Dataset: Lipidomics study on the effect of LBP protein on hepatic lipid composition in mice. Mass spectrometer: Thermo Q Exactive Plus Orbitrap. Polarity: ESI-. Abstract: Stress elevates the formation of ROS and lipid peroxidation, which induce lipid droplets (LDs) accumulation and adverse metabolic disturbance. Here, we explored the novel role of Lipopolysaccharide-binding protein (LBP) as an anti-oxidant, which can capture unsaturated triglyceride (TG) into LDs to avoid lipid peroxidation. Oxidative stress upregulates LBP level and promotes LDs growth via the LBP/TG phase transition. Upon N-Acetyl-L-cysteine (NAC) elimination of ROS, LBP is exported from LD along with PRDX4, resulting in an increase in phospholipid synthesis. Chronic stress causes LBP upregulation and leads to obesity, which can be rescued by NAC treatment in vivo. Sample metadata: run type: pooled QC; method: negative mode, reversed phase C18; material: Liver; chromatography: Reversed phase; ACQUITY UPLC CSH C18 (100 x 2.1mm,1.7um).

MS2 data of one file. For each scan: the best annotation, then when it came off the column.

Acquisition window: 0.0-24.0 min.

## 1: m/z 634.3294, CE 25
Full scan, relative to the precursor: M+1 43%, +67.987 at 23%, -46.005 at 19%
112.984 | 1000 <C2H2NaO4-> / 171.064 | 37 / 171.101 | 327 <C9H15O3-> / 255.231 | 179 <C16H31O2-> / 281.247 | 51 <C18H33O2->
## 2: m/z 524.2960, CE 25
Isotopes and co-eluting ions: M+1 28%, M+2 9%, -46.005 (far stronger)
78.957 | 114 / 152.994 | 1000 <C3H6O5P-> / 171.003 | 49 / 283.241 | 74 <C21H31-> / 327.231 | 164 <C22H31O2- (loss of C2H16NO7P)> / 437.265 | 954 <C21H42O7P- (loss of C3H5NO2)> / 464.312 | 104 / 524.293 | 203 <precursor>
## 3: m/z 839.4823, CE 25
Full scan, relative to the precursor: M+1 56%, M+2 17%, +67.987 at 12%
97.863 | 81 / 111.007 | 96 / 152.993 | 92 / 227.052 | 205 / 257.226 | 178 <C19H29-> / 283.240 | 288 <C21H31-> / 301.215 | 1000 <C20H29O2-> / 327.231 | 750 <C22H31O2-> / 618.099 | 102 / 839.479 | 344 <precursor>
## 4: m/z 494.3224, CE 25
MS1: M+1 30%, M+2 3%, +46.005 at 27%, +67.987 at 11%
196.036 | 101 <C5H11NO5P-> / 297.278 | 1000 <C19H37O2- (loss of C5H12NO5P)> / 494.322 | 397 <precursor>
## 5: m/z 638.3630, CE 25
103.901 | 53 / 110.934 | 54 / 115.038 | 1000 <C5H7O3-> / 146.063 | 55 / 157.190 | 63 / 255.231 | 348 <C16H31O2-> / 332.713 | 53 / 480.304 | 172 / 578.342 | 345 <C28H53NO9P- (loss of C2H4O2)>
## 6: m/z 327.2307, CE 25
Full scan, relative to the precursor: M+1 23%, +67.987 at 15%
121.100 | 22 / 135.116 | 22 / 146.937 | 56 / 177.163 | 44 <C13H21- (loss of C9H10O2)> / 190.926 | 34 / 229.194 | 142 <C17H25- (loss of C5H6O2)> / 283.205 | 24 / 283.241 | 720 <C21H31- (loss of CO2)> / 327.231 | 1000 <precursor>
## 7: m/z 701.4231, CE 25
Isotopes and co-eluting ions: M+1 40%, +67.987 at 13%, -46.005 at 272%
149.932 | 53 / 277.178 | 119 <C17H25O3-> / 347.220 | 95 <C21H31O4-> / 381.697 | 59 / 395.242 | 65 <C22H35O6-> / 437.254 | 239 / 655.418 | 1000 <C39H59O8- (loss of CH2O2)>
## 8: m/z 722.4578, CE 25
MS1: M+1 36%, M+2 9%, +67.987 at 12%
168.040 | 31 / 171.101 | 1000 <C9H15O3-> / 185.116 | 42 <C10H17O3-> / 283.262 | 366 <C18H35O2-> / 508.338 | 68 <C25H51NO7P-> / 662.437 | 492 <C34H65NO9P- (loss of C2H4O2)>
## 9: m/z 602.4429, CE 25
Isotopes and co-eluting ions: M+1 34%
350.235 | 1000 <C17H36NO4S-> / 364.251 | 46 <C18H38NO4S-> / 602.445 | 757 <precursor>
## 10: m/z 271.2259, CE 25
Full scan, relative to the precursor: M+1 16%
96.960 | 9 / 99.923 | 10 / 161.847 | 11 / 179.225 | 10 / 186.929 | 10 / 225.000 | 21 / 225.221 | 99 <C15H29O- (loss of CH2O2)> / 227.872 | 19 / 227.894 | 16 / 253.178 | 10 / 261.974 | 10 / 271.226 | 1000 <precursor>
## 11: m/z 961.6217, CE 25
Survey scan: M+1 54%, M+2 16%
196.036 | 68 <C5H11NO5P-> / 283.262 | 846 <C18H35O2-> / 480.306 | 1000 <C23H47NO7P->
## 12: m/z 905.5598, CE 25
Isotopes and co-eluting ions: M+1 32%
89.073 | 42 / 129.883 | 43 / 163.101 | 39 / 196.035 | 55 / 255.231 | 783 <C16H31O2-> / 326.853 | 42 / 452.276 | 1000 <C21H43NO7P-> / 820.272 | 39
## 13: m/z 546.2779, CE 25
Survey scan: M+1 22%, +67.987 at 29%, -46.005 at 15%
196.036 | 121 / 281.247 | 1000 <C18H33O2-> / 478.291 | 860 <C23H45NO7P- (loss of CHNaO2)> / 546.271 | 88 <precursor>
## 14: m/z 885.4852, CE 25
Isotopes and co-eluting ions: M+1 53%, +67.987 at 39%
229.196 | 32 / 279.231 | 1000 <C18H31O2-> / 283.208 | 30 / 283.241 | 200 <C21H31-> / 327.231 | 635 <C22H31O2-> / 817.499 | 570
## 15: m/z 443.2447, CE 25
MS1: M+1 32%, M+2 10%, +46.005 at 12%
359.151 | 1000 <C17H27O6S- (loss of C6H12)> / 427.213 | 599 <C22H35O6S- (loss of CH4)> / 443.244 | 173 <precursor>
## 16: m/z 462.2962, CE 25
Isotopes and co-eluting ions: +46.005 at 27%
78.957 | 51 <O3P-> / 89.932 | 22 / 140.010 | 73 <C2H7NO4P-> / 196.036 | 224 <C5H11NO5P-> / 265.252 | 77 <C18H33O- (loss of C5H12NO5P)> / 401.239 | 43 / 462.296 | 1000 <precursor>
## 17: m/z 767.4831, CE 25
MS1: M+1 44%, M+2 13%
186.975 | 61 / 229.950 | 77 / 253.215 | 1000 <C16H29O2-> / 275.199 | 77 <C18H27O2-> / 277.215 | 239 <C18H29O2-> / 279.231 | 269 <C18H31O2-> / 303.231 | 929 <C20H31O2-> / 404.400 | 72 / 596.457 | 66 / 657.122 | 68 / 767.486 | 435 <precursor>
## 18: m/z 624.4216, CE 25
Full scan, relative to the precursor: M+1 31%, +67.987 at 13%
85.910 | 96 / 139.017 | 104 / 140.998 | 98 / 229.966 | 148 / 339.325 | 912 <C22H43O2-> / 443.033 | 111 / 564.399 | 1000 <C29H59NO7P- (loss of C2H4O2)>

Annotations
1 (634.3294): The ion is C28H54NNaO11P-. Another ion of the same compound would help confirm this. tR 2.2 min.
2 (524.2960): The ion is C24H47NO9P-. Likely class: Glycerophospholipids. Confidence 1.00. tR 2.4 min.
3 (839.4823): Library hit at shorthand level: PG 20:5_22:6 | C48H73O10P | [M-H]-. Class: phosphatidylglycerol (or its isomer BMP). tR 5.4 min.
4 (494.3224): Lipid: LPE 19:0 (C24H50NO7P, [M-H]-). tR 3.7 min.
5 (638.3630): The ion is C30H57NO11P-. Another ion of the same compound would help confirm this. Confidence 0.96. tR 2.1 min.
6 (327.2307): Lipid FA 22:6 (C22H32O2, [M-H]-); chains and positions are not fixed. tR 3.0 min.
7 (701.4231): The ion is C40H61O10-. tR 2.4 min.
8 (722.4578): C36H69NO11P-; most likely C35H68NO9P as [M+HCOO]-. No structure assigned. Likely class: Glycerophospholipids. Confidence 0.99. tR 3.8 min.
9 (602.4429): C33H64NO6S-; most likely C33H65NO6S as [M-H]-. No structure assigned. Likely class: Fatty Acyls. tR 6.4 min.
10 (271.2259): The ion is C16H31O3-. Likely class: Fatty Acyls. Confidence 0.93. tR 3.1 min.
11 (961.6217): The ion is C46H95N2O14P2-. Likely class: Glycerophospholipids. tR 3.1 min.
12 (905.5598): The ion is C42H87N2O14P2-. Likely class: Glycerophospholipids. Confidence 0.95. tR 2.2 min.
13 (546.2779): The ion is C24H46NNaO9P-. Likely class: Glycerophospholipids. Another ion of the same compound would help confirm this. Confidence 0.98. tR 2.3 min.
14 (885.4852): Best ion formula, uncertain: C47H75NaO12P-. tR 6.3 min.
15 (443.2447): Best formula C23H40O6S as [M-H]-; not identified further. tR 5.9 min.
16 (462.2962): The ion is C23H45NO6P-. Likely class: Glycerophospholipids. Confidence 0.99. tR 2.6 min.
17 (767.4831): C42H72O10P-; most likely C42H73O10P as [M-H]-. No structure assigned. Likely class: Glycerophospholipids. Confidence 0.99. tR 6.3 min.
18 (624.4216): lysophosphatidylcholine; LPC 22:0; C30H62NO7P; [M+HCOO]-. tR 5.9 min.
